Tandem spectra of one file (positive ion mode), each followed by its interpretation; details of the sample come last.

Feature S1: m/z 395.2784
69.0335 15 = C4H5O+
71.0492 15 = C4H7O+
81.0698 14 = C6H9+
85.0646 15 = C5H9O+
93.0699 14 = C7H9+
95.0853 14 = C7H11+
99.0441 20 = C5H7O2+
99.0804 14 = C6H11O+
107.0854 18 = C8H11+
109.1010 15 = C8H13+
121.1010 13 = C9H13+
123.0802 16 = C8H11O+
125.0960 100 = C8H13O+
127.1116 28 = C8H15O+
133.1011 12 = C10H13+
135.0802 12 = C9H11O+
145.0283 13 = C9H5O2+
149.0956 12 = C10H13O+
151.1116 14 = C10H15O+
155.1064 22 = C9H15O2+
165.1273 18 = C11H17O+
177.0544 60 = C10H9O3+
189.1272 15 = C13H17O+
207.1375 13 = C13H19O2+
221.1531 12 = C14H21O2+
359.2584 15 = C23H35O3+
363.1535 15
377.2715 20
Result: The ion is C23H39O5+. Estimated probability 0.98. Eluted at 310 s.

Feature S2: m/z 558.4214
57.0337 7 = C3H5O+
59.0494 100 = C3H7O+
89.0596 2
99.0803 3
115.0753 4 = C6H11O2+
117.0909 50 = C6H13O2+
125.0959 3
175.1327 21 = C9H19O3+
233.1744 8 = C12H25O4+
291.2162 2
541.3936 2
Result: C27H56O10, seen as [M+NH4]+; assigned to PPG (9), CC(O)COC(C)COC(C)COC(C)COC(C)COC(C)COC(C)COC(C)COC(C)CO. Estimated probability 0.96. Eluted at 310 s.
Candidates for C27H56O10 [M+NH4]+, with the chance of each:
  PPG (9), CC(O)COC(C)COC(C)COC(C)COC(C)COC(C)COC(C)COC(C)COC(C)CO 96%
  other 4%

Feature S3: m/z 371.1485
73.0284 6 = C3H5O2+
81.0699 4 = C6H9+
95.0855 7 = C7H11+
107.0490 8 = C7H7O+
107.0853 6 = C8H11+
121.0645 5 = C8H9O+
129.0698 10 = C10H9+
131.0489 7 = C9H7O+
137.0596 13 = C8H9O2+
149.0595 20 = C9H9O2+
151.0752 7 = C9H11O2+
157.0646 24 = C11H9O+
161.0596 8 = C10H9O2+
163.0751 12 = C10H11O2+
167.0701 35 = C9H11O3+
167.1065 8 = C10H15O2+
177.0544 65 = C10H9O3+
181.0493 26 = C9H9O4+
185.0597 7 = C12H9O2+
189.0909 38 = C12H13O2+
217.0857 25 = C13H13O3+
261.0902 10 = C18H13O2+
289.0854 5 = C19H13O3+
293.1164 9 = C19H17O3+
321.1116 17 = C20H17O4+
322.1183 6
339.1218 10 = C20H19O5+
371.1479 100 = precursor
Result: The ion is C21H23O6+. Estimated probability 1.00. Eluted at 311 s.

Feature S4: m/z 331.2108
55.0546 9 = C4H7+
67.0543 7 = C5H7+
69.0700 7 = C5H9+
81.0698 11 = C6H9+
83.0854 20 = C6H11+
93.0698 9 = C7H9+
95.0854 11 = C7H11+
97.1011 36 = C7H13+
99.0441 5 = C5H7O2+
107.0854 15 = C8H11+
109.1013 7 = C8H13+
111.0804 11 = C7H11O+
121.1010 7 = C9H13+
123.0802 8 = C8H11O+
125.0960 62 = C8H13O+
135.0802 8 = C9H11O+
137.0594 7 = C8H9O2+
139.0750 6 = C8H11O2+
139.1117 9 = C9H15O+
143.1065 13 = C8H15O2+
149.0595 27 = C9H9O2+
153.0907 6 = C9H13O2+
171.1014 11 = C9H15O3+
175.0966 17 = C8H15O4+
187.0968 6 = C9H15O4+
189.1119 100 = C9H17O4+
211.0747 7
279.1949 10
Result: Likely formula C17H30O6 ([M+H]+, ion C17H31O6+). Estimated probability 0.94. Eluted at 315 s.
Candidates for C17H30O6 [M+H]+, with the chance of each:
  O=C(O)CCCCCCCOC(=O)CCCCCCCC(=O)O (in silico) 10%
  other 90%

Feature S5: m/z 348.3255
58.0654 9 = C3H8N+
69.0699 1
81.0697 2 = C6H9+
83.0853 1 = C6H11+
91.0541 29 = C7H7+
92.0573 1
93.0697 1 = C7H9+
95.0853 2 = C7H11+
97.1009 1 = C7H13+
99.0440 1
107.0856 1 = C8H11+
109.0648 1 = C7H9O+
113.0593 1
119.0854 3 = C9H11+
121.1009 1
125.0958 3 = C8H13O+
133.1009 1
135.0804 1
159.0415 16
172.0732 1
189.1120 5
240.2685 1 = C16H34N+
251.1262 2
256.2632 18 = C16H34NO+
257.2673 2
308.1254 11
331.1895 2
348.3257 100 = precursor
Result: Likely formula C23H42NO ([M]+, ion C23H42NO+). Estimated probability 0.92. Eluted at 316 s.
Candidates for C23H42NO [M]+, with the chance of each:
  C[N+](C)(CCCCCCCCCCCCCCO)Cc1ccccc1 (in silico) 15%
  other 85%

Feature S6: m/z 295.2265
67.0543 41 = C5H7+
69.0699 45 = C5H9+
81.0699 66 = C6H9+
83.0854 35 = C6H11+
93.0698 68 = C7H9+
95.0854 70 = C7H11+
99.0440 33 = C5H7O2+
99.0803 34 = C6H11O+
107.0855 51 = C8H11+
109.0648 34 = C7H9O+
109.1011 56 = C8H13+
111.0803 36 = C7H11O+
119.0853 33 = C9H11+
121.1010 51 = C9H13+
123.0802 43 = C8H11O+
125.0961 72 = C8H13O+
127.1117 35 = C8H15O+
133.1011 36 = C10H13+
135.0805 68 = C9H11O+
135.1166 45 = C10H15+
137.0960 33 = C9H13O+
151.1118 33 = C10H15O+
171.1377 55 = C10H19O2+
209.1169 58 = C12H17O3+
211.0755 45
277.1800 41
277.2156 100 = C18H29O2+
295.2261 56 = precursor
Result: Likely formula C18H30O3 ([M+H]+, ion C18H31O3+). Estimated probability 0.85. Eluted at 317 s.

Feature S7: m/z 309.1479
91.0541 5 = C7H7+
105.0697 9 = C8H9+
107.0490 31 = C7H7O+
117.0697 5 = C9H9+
131.0491 10 = C9H7O+
131.0854 6 = C10H11+
133.0646 35 = C9H9O+
137.0595 43 = C8H9O2+
147.0438 12 = C9H7O2+
147.0802 14 = C10H11O+
149.0595 6 = C9H9O2+
157.0646 9 = C11H9O+
161.0594 26 = C10H9O2+
162.0672 43 = C10H10O2+•
163.0751 12 = C10H11O2+
171.0801 6 = C12H11O+
175.0751 7 = C11H11O2+
185.0959 16 = C13H13O+
201.0906 5 = C13H13O2+
207.0801 6 = C15H11O+
215.1064 5 = C14H15O2+
229.0855 13 = C14H13O3+
235.0750 33 = C16H11O2+
249.1274 11 = C18H17O+
255.1012 14 = C16H15O3+
267.1012 18 = C17H15O3+
277.1218 18 = C19H17O2+
309.1488 100 = precursor
Result: The ion is C20H21O3+. Estimated probability 0.98. Eluted at 318 s.

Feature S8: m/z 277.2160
55.0545 18 = C4H7+
57.0701 18 = C4H9+
67.0544 20 = C5H7+
69.0699 41 = C5H9+
81.0699 40 = C6H9+
93.0699 50 = C7H9+
95.0855 55 = C7H11+
99.0439 17 = C5H7O2+
105.0700 18 = C8H9+
107.0854 58 = C8H11+
109.1012 35 = C8H13+
119.0855 26 = C9H11+
121.1011 84 = C9H13+
123.0804 32 = C8H11O+
125.0961 48 = C8H13O+
133.1012 32 = C10H13+
135.1167 45 = C10H15+
137.0961 20 = C9H13O+
145.1010 17 = C11H13+
147.1169 17 = C11H15+
149.0233 61
149.1325 48 = C11H17+
177.1637 69 = C13H21+
235.1689 17 = C15H23O2+
259.1344 17
259.1703 19
259.2047 23 = C18H27O+
277.2159 100 = precursor
Result: The ion is C18H29O2+. Likely class: Fatty Acyls. Estimated probability 1.00. Eluted at 322 s.

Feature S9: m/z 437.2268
81.0697 4 = C6H9+
89.0596 3 = C4H9O2+
93.0699 3 = C7H9+
95.0854 3 = C7H11+
97.0647 2 = C6H9O+
97.1006 2 = C7H13+
99.0439 2 = C5H7O2+
107.0854 4 = C8H11+
109.1011 3 = C8H13+
111.0803 2 = C7H11O+
120.9654 2
121.1008 2 = C9H13+
125.0961 3 = C8H13O+
133.1010 2 = C10H13+
145.1004 2 = C11H13+
146.9817 12 = C2H5NaO4P+
149.0956 2 = C10H13O+
157.0834 14 = C6H14NaO3+
169.1586 2 = C11H21O+
183.1731 2
203.0429 2
219.0392 7 = C6H13NaO5P+
221.0549 6 = C6H15NaO5P+
237.0496 11 = C6H15NaO6P+
321.1408 2
337.1380 24 = C12H27NaO7P+
419.2368 3
437.2251 100 = precursor
Result: Likely formula C18H39O8P ([M+Na]+, ion C18H39NaO8P+). Likely class: Organic phosphoric acids and derivatives. Estimated probability 0.96. Eluted at 327 s.
Candidates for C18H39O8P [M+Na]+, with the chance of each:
  bis(2-butoxyethyl) 2-(3-hydroxybutoxy)ethyl phosphate, CCCCOCCOP(=O)(OCCOCCCC)OCCOCCC(C)O 9%
  bis(2-butoxyethyl) 2-(4-hydroxybutoxy)ethyl phosphate, CCCCOCCOP(=O)(OCCOCCCC)OCCOCCCCO 9%
  other 82%

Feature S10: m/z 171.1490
55.0545 4 = C4H7+
57.0700 2
67.0544 2
69.0699 3 = C5H9+
71.0492 2
72.0443 35 = C3H6NO+
83.0854 10 = C6H11+
84.0443 15 = C4H6NO+
89.0708 62 = C3H9N2O+
93.0698 3 = C7H9+
95.0488 2
97.0075 4
100.1121 4 = C6H14N+
107.0855 5 = C8H11+
109.1010 3 = C8H13+
111.0440 3
111.0803 3 = C7H11O+
120.0235 3
125.0960 4 = C8H13O+
130.0077 4
130.0498 26
130.9665 2
135.0803 2
135.1169 2
148.0182 10
148.9769 9
153.0908 5
171.1490 100 = precursor
Result: Likely formula C9H18N2O ([M+H]+, ion C9H19N2O+). Estimated probability 0.91. Eluted at 327 s.
Candidates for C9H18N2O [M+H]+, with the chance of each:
  3-Cyclohexyl-1,1-dimethylurea, CN(C)C(=O)NC1CCCCC1 14%
  other 86%

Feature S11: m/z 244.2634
55.0545 1 = C4H7+
57.0701 11 = C4H9+
59.0493 1 = C3H7O+
62.0602 20 = C2H8NO+
67.0542 1 = C5H7+
69.0699 1 = C5H9+
70.0282 1
71.0856 8 = C5H11+
81.0699 2 = C6H9+
83.0854 2 = C6H11+
85.1011 5 = C6H13+
90.0549 3
95.0852 2 = C7H11+
97.1012 4 = C7H13+
107.0855 2
125.0960 4
135.0806 1
159.1163 1
163.1482 1
180.1747 2
189.1120 4
226.1799 8
226.2524 1 = C15H32N+
227.1815 1
244.2633 100 = precursor
Result: Likely formula C15H33NO ([M+H]+, ion C15H34NO+). Estimated probability 0.97. Eluted at 328 s.
Candidates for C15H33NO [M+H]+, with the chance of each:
  2-(tridecan-2-ylamino)ethanol, CCCCCCCCCCCC(C)NCCO 23%
  other 77%

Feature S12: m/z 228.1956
55.0544 22 = C4H7+
57.0702 14 = C4H9+
67.0543 37 = C5H7+
69.0699 24 = C5H9+
71.0491 17 = C4H7O+
81.0698 44 = C6H9+
83.0854 42 = C6H11+
93.0699 16 = C7H9+
95.0854 98 = C7H11+
97.0647 12 = C6H9O+
97.1011 30 = C7H13+
99.0439 12 = C5H7O2+
100.1120 35 = C6H14N+
107.0854 15 = C8H11+
109.1011 100 = C8H13+
111.0804 14 = C7H11O+
119.0855 18 = C9H11+
123.0803 16 = C8H11O+
125.0959 15 = C8H13O+
127.1115 15 = C8H15O+
133.1011 26 = C10H13+
147.1167 13 = C11H15+
151.1116 19 = C10H15O+
173.1168 12
175.1480 60 = C13H19+
193.1585 26 = C13H21O+
209.1501 13
228.1981 17 = precursor
Result: The ion is C13H26NO2+. Estimated probability 1.00. Eluted at 330 s.

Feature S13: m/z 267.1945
57.0702 17 = C4H9+
69.0700 18 = C5H9+
71.0492 18 = C4H7O+
71.0855 22 = C5H11+
81.0698 30 = C6H9+
93.0699 24 = C7H9+
95.0854 34 = C7H11+
97.0649 16 = C6H9O+
99.0440 30 = C5H7O2+
99.0804 19 = C6H11O+
107.0854 17 = C8H11+
109.0647 17 = C7H9O+
109.1013 18 = C8H13+
111.0804 16 = C7H11O+
119.0853 17 = C9H11+
121.1010 21 = C9H13+
123.0803 21 = C8H11O+
133.1009 17 = C10H13+
151.1116 19 = C10H15O+
167.1064 16 = C10H15O2+
191.1068 15
209.1172 35 = C12H17O3+
221.1900 16 = C15H25O+
225.1846 26 = C14H25O2+
231.1374 23
249.1481 41
249.1845 49 = C16H25O2+
267.1950 100 = precursor
Result: The ion is C16H27O3+. Estimated probability 1.00. Eluted at 332 s.

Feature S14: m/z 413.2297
55.0545 21 = C4H7+
57.0701 56 = C4H9+
59.0494 7 = C3H7O+
71.0491 32 = C4H7O+
81.0698 5 = C6H9+
83.0854 29 = C6H11+
89.0596 6 = C4H9O2+
93.0697 3
95.0854 4
97.1012 3
98.9841 35 = H4O4P+
101.0960 43 = C6H13O+
109.1011 3
115.0753 13 = C6H11O2+
123.0803 6
124.9997 15 = C2H6O4P+
125.0959 4
142.1227 3
143.0102 50 = C2H8O5P+
169.0261 5 = C4H10O5P+
187.0365 5 = C4H12O6P+
189.1116 3
199.0729 27 = C6H16O5P+
243.0989 100 = C8H20O6P+
244.1022 6
299.1615 9 = C12H28O6P+
343.1874 52 = C14H32O7P+
344.1910 5
Result: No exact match. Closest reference: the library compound, CCCCOCCOP(=O)(OCCOCCCC)OCCOCCC(C)O ([M+H]+ 415.2455), shifted by -2.0157 (-H2). 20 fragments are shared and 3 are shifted. Formula C18H37O8P, [M+H]+. Suggests two fewer hydrogens (one more ring or double bond). The scaffold is a hypothesis. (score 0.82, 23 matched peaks). Eluted at 333 s.

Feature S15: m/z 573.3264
55.0545 14 = C4H7+
59.0494 17 = C3H7O+
79.0542 18 = C6H7+
81.0698 34 = C6H9+
83.0854 20 = C6H11+
89.0596 32 = C4H9O2+
95.0854 35 = C7H11+
97.1011 55 = C7H13+
107.0854 24 = C8H11+
123.0803 100 = C8H11O+
125.0960 87 = C8H13O+
133.0858 21 = C6H13O3+
141.0908 27 = C8H13O2+
143.1066 20 = C8H15O2+
151.0754 22 = C9H11O2+
153.0909 19 = C9H13O2+
169.0859 14 = C9H13O3+
171.1018 13 = C9H15O3+
187.0964 37 = C9H15O4+
189.1120 99 = C9H17O4+
227.1275 90 = C12H19O4+
243.1224 26 = C12H19O5+
245.1380 20 = C12H21O5+
369.2265 54 = C20H33O6+
385.2217 27 = C20H33O7+
387.2381 16 = C20H35O7+
413.2165 56 = C21H33O8+
555.3155 55 = C29H47O10+
Result: Ion formula probably C29H49O11+. This ion alone may not settle the call. Estimated probability 0.66. Eluted at 333 s.

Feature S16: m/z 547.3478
55.0545 19 = C4H7+
67.0543 9 = C5H7+
69.0335 5 = C4H5O+
69.0699 4
79.0541 11 = C6H7+
81.0698 9 = C6H9+
83.0854 18 = C6H11+
97.1011 65 = C7H13+
107.0854 20 = C8H11+
125.0959 100 = C8H13O+
126.0993 4
135.0803 5 = C9H11O+
143.1065 22 = C8H15O2+
153.0907 11 = C9H13O2+
171.1012 11 = C9H15O3+
189.1119 82 = C9H17O4+
199.1327 10 = C11H19O3+
217.1431 18 = C11H21O4+
227.1275 24 = C12H19O4+
245.1381 22 = C12H21O5+
267.1951 5 = C16H27O3+
295.1904 4 = C17H27O4+
359.2423 25 = C19H35O6+
369.2266 29 = C20H33O6+
387.2372 61 = C20H35O7+
388.2407 8
511.3264 12 = C28H47O8+
529.3370 18 = C28H49O9+
Result: Likely formula C28H50O10 ([M+H]+, ion C28H51O10+). Estimated probability 0.85. Eluted at 334 s.

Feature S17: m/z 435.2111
121.0394 2
139.0501 1
146.9816 28 = C2H5NaO4P+
155.0676 32 = C6H12NaO3+
156.0711 1
164.9921 5 = C2H7NaO5P+
188.0083 1
203.0443 2 = C6H13NaO4P+
217.0234 4 = C6H11NaO5P+
221.0545 2 = C6H15NaO5P+
235.0339 18 = C6H13NaO6P+
236.0377 1
265.0808 4
321.1427 2 = C12H27NaO6P+
335.1226 30 = C12H25NaO7P+
336.1259 3
417.2723 1
435.2113 100 = precursor
Result: Level 3: related to the [M+Na]+ ion of a known compound, CCCCOCCOP(=O)(OCCOCCCC)OCCOCCC(C)O, with -H2 (-2.0157 Da). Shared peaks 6, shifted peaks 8. So [M+Na]+ of C18H37O8P. Probably two fewer hydrogens (one more ring or double bond); the site is not known. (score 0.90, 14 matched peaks). Eluted at 334 s.

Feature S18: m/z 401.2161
55.0545 37 = C4H7+
67.0544 4 = C5H7+
69.0699 7 = C5H9+
83.0490 6 = C5H7O+
83.0854 45 = C6H11+
97.1011 26 = C7H13+
101.0597 30 = C5H9O2+
103.0753 4 = C5H11O2+
107.0854 7 = C8H11+
111.0440 51 = C6H7O2+
111.0804 20 = C7H11O+
125.0960 30 = C8H13O+
129.0545 72 = C6H9O3+
129.0907 4 = C7H13O2+
147.0650 52 = C6H11O4+
157.0858 8 = C8H13O3+
171.1012 4 = C9H15O3+
175.0964 26 = C8H15O4+
183.1014 31 = C10H15O3+
189.1120 25 = C9H17O4+
201.1120 100 = C10H17O4+
202.1154 7
213.1118 11 = C11H17O4+
227.1275 12 = C12H19O4+
255.1587 6 = C14H23O4+
329.1590 5 = C16H25O7+
383.2063 5 = C20H31O7+
401.2166 40 = precursor
Result: The ion is C20H33O8+. Estimated probability 0.91. Eluted at 335 s.

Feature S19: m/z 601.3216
55.0545 6 = C4H7+
67.0544 8 = C5H7+
79.0542 10 = C6H7+
81.0699 17 = C6H9+
83.0856 8 = C6H11+
95.0854 15 = C7H11+
97.1012 30 = C7H13+
107.0855 10 = C8H11+
123.0803 52 = C8H11O+
125.0960 50 = C8H13O+
141.0910 15 = C8H13O2+
151.0751 8 = C9H11O2+
153.0909 26 = C9H13O2+
169.0860 7 = C9H13O3+
171.1015 11 = C9H15O3+
187.0965 19 = C9H15O4+
189.1121 59 = C9H17O4+
227.1276 100 = C12H19O4+
228.1308 7
243.1226 9 = C12H19O5+
245.1380 8 = C12H21O5+
395.2064 9 = C21H31O7+
397.2219 33 = C21H33O7+
413.2168 52 = C21H33O8+
414.2205 6
415.2329 9 = C21H35O8+
583.3102 38 = C30H47O11+
584.3140 7
Result: Likely formula C30H48O12 ([M+H]+, ion C30H49O12+). Estimated probability 0.93. Eluted at 338 s.

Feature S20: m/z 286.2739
57.0701 2
86.0599 7 = C4H8NO+
100.0756 12 = C5H10NO+
113.0596 17 = C6H9O2+
118.0861 2
201.0545 9
268.2633 100 = C17H34NO+
269.2666 12
286.2737 52 = precursor
Result: Likely formula C17H35NO2 ([M+H]+, ion C17H36NO2+). Estimated probability 0.93. Eluted at 339 s.

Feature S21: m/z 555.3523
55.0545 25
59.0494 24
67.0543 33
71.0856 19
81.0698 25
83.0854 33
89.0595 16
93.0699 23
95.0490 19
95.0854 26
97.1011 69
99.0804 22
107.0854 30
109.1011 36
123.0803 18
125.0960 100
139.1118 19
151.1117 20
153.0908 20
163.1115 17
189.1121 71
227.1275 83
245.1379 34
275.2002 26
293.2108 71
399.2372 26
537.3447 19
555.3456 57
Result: No annotation. Eluted at 340 s.

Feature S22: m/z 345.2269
55.0545 22 = C4H7+
69.0699 9 = C5H9+
81.0699 16 = C6H9+
83.0490 19 = C5H7O+
83.0854 16 = C6H11+
91.0542 14
93.0698 7 = C7H9+
95.0855 13 = C7H11+
97.0648 8 = C6H9O+
97.1011 12 = C7H13+
101.0597 99 = C5H9O2+
107.0855 14 = C8H11+
109.1011 6 = C8H13+
111.0440 100
111.0805 7 = C7H11O+
119.0854 6
121.1011 14 = C9H13+
125.0961 8 = C8H13O+
129.0545 83 = C6H9O3+
139.1119 6
147.0650 69 = C6H11O4+
163.1479 46 = C12H19+
181.1585 44 = C12H21O+
199.1691 45
254.2477 8
285.1971 7
309.2058 10 = C18H29O4+
327.2180 9
Result: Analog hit: 3-hydroxylauroyl glutamic acid | CCCCCCCCCC(O)CC(=O)NC(CCC(=O)O)C(=O)O | [M+H]+ | delta -0.9952 | +CH -N. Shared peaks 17, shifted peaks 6. That gives C18H32O6 ([M+H]+). The link is tentative. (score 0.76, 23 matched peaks). Eluted at 341 s.

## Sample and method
Source given for the study: built environment
MS platform: Q Exactive
Study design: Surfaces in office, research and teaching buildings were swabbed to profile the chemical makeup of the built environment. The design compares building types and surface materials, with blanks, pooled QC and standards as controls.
Material: metal surface swab
Method: C18 positive ESI Q Exactive Plus
Surface location: floor_addIfOfficeOrLab
Extract: 50% ethanol
Setting: teaching building
Data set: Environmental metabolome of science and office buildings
